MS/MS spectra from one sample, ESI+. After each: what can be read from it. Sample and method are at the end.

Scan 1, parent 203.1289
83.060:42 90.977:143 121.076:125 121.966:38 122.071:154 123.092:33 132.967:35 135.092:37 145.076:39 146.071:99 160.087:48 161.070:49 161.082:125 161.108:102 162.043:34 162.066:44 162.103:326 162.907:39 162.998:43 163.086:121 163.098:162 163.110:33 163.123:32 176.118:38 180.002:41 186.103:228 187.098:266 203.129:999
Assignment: Composition C11H15N4+; not identified further. It comes off at 459 s.
Peaks: m/z 83.060 C4H7N2+; m/z 121.076 C7H9N2+ (loss of C4H6N2); m/z 122.071 C6H8N3+ (loss of C5H7N); m/z 123.092 C7H11N2+ (loss of C4H4N2); m/z 135.092 C8H11N2+ (loss of C3H4N2); m/z 145.076 C9H9N2+ (loss of C2H6N2); m/z 146.071 C8H8N3+ (loss of C3H7N); m/z 160.087 C9H10N3+ (loss of C2H5N); m/z 161.082 C8H9N4+ (loss of C3H6); m/z 161.108 C10H13N2+ (loss of CH2N2); m/z 162.103 C9H12N3+ (loss of C2H3N); m/z 163.098 C8H11N4+ (loss of C3H4); m/z 163.110 C9H13N3+•; m/z 163.123 C10H15N2+ (loss of CN2); m/z 176.118 C10H14N3+ (loss of HCN); m/z 186.103 C11H12N3+ (loss of NH3); m/z 187.098 C10H11N4+ (loss of CH4); m/z 203.129 C11H15N4+ (precursor)

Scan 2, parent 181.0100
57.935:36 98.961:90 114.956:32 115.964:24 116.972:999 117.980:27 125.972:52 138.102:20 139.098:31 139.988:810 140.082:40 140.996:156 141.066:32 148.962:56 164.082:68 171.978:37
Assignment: No annotation. It comes off at 425 s.

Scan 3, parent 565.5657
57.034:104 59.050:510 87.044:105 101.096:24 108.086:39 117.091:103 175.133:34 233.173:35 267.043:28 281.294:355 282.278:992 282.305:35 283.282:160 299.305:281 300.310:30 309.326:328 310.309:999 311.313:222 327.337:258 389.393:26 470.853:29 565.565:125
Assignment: C36H73N2O2+; most likely C36H72N2O2 as [M+H]+. No structure assigned. Likely class: Fatty Acyls. It comes off at 403 s.
Chance of each structure for C36H72N2O2 [M+H]+: N-[2-(hexadecanoylamino)ethyl]octadecanamide, CCCCCCCCCCCCCCCCCC(=O)NCCNC(=O)CCCCCCCCCCCCCCC: 56%; none of these: 44%
Peaks: m/z 57.034 C3H5O+; m/z 59.050 C3H7O+; m/z 87.044 C4H7O2+; m/z 117.091 C6H13O2+; m/z 281.294 C18H37N2+; m/z 282.278 C18H36NO+; m/z 299.305 C18H39N2O+; m/z 309.326 C20H41N2+; m/z 310.309 C20H40NO+; m/z 327.337 C20H43N2O+; m/z 565.565 C36H73N2O2+ (precursor)

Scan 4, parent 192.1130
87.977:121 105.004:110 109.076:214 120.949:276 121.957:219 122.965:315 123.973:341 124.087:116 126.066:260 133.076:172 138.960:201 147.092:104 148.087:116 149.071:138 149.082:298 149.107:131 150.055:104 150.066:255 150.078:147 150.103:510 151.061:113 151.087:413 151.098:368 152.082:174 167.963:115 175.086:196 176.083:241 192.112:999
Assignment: Composition C10H14N3O+; not identified further. It comes off at 434 s.
Peaks: m/z 109.076 C6H9N2+ (loss of C4H5NO); m/z 124.087 C6H10N3+ (loss of C4H4O); m/z 126.066 C5H8N3O+ (loss of C5H6); m/z 133.076 C8H9N2+ (loss of C2H5NO); m/z 147.092 C9H11N2+ (loss of CH3NO); m/z 148.087 C8H10N3+ (loss of C2H4O); m/z 149.071 C8H9N2O+ (loss of C2H5N); m/z 149.107 C9H13N2+ (loss of HNCO); m/z 150.066 C7H8N3O+ (loss of C3H6); m/z 150.103 C8H12N3+ (loss of C2H2O); m/z 151.087 C8H11N2O+ (loss of C2H3N); m/z 152.082 C7H10N3O+ (loss of C3H4); m/z 175.086 C10H11N2O+ (loss of NH3); m/z 176.083 C9H10N3O+ (loss of CH4); m/z 192.112 C10H14N3O+ (precursor)

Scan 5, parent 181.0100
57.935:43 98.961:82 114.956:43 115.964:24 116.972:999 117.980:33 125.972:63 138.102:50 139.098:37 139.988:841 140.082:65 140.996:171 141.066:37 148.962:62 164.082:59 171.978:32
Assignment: Not annotated. It comes off at 436 s.

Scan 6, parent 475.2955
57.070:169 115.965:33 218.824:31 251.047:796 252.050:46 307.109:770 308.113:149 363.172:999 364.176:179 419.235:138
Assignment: C28H44O4P+; most likely C28H43O4P as [M+H]+. No structure assigned. It comes off at 414 s.
Chance of each structure for C28H43O4P [M+H]+: bis(2,4-ditert-butylphenyl) hydrogen phosphate, CC(C)(C)c1ccc(OP(=O)(O)Oc2ccc(C(C)(C)C)cc2C(C)(C)C)c(C(C)(C)C)c1: 30%; bis(2,6-ditert-butylphenyl) hydrogen phosphate, CC(C)(C)c1cccc(C(C)(C)C)c1OP(=O)(O)Oc1c(C(C)(C)C)cccc1C(C)(C)C: 7%; CC(C)(C)CC(C)(C)c1ccc(OP(=O)(O)Oc2ccc(C(C)(C)CC(C)(C)C)cc2)cc1: 4%; bis(3,5-ditert-butylphenyl) hydrogen phosphate, CC(C)(C)c1cc(OP(=O)(O)Oc2cc(C(C)(C)C)cc(C(C)(C)C)c2)cc(C(C)(C)C)c1: 3%; none of these: 56%
Peaks: m/z 57.070 C4H9+; m/z 251.047 C12H12O4P+; m/z 307.109 C16H20O4P+; m/z 363.172 C20H28O4P+; m/z 419.235 C24H36O4P+ (loss of C4H8)

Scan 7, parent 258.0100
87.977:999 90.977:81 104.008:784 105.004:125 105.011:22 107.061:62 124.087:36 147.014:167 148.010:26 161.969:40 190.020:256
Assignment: Unassigned. It comes off at 442 s.

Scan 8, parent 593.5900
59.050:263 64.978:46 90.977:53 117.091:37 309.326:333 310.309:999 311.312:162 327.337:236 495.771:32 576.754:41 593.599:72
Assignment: Not annotated. It comes off at 457 s.

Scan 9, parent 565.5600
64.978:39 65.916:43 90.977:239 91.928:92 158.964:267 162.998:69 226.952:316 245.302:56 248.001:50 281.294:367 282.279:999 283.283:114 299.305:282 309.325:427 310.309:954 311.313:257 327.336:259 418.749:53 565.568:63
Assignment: Not annotated. It comes off at 455 s.

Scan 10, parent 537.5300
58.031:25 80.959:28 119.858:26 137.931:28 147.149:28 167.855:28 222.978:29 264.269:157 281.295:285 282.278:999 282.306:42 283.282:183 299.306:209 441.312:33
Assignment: No confident match or formula. It comes off at 435 s.

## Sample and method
Species: Mus musculus
Instrument: Q Exactive
Preparation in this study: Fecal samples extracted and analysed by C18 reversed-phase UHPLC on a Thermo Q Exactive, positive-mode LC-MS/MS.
Sample metadata: latitude and longitude as deposited: 42.06 N, 87.67 W; method: C18 RP UHPLC, Q Exactive, positive mode; treatment: sleep disruption; time: day 4 of sleep disruption; medium: regular chow diet; strain: C57BL/6N; material: feces
Data set: ONR MouseStudy
Tags: Sleep Disruption
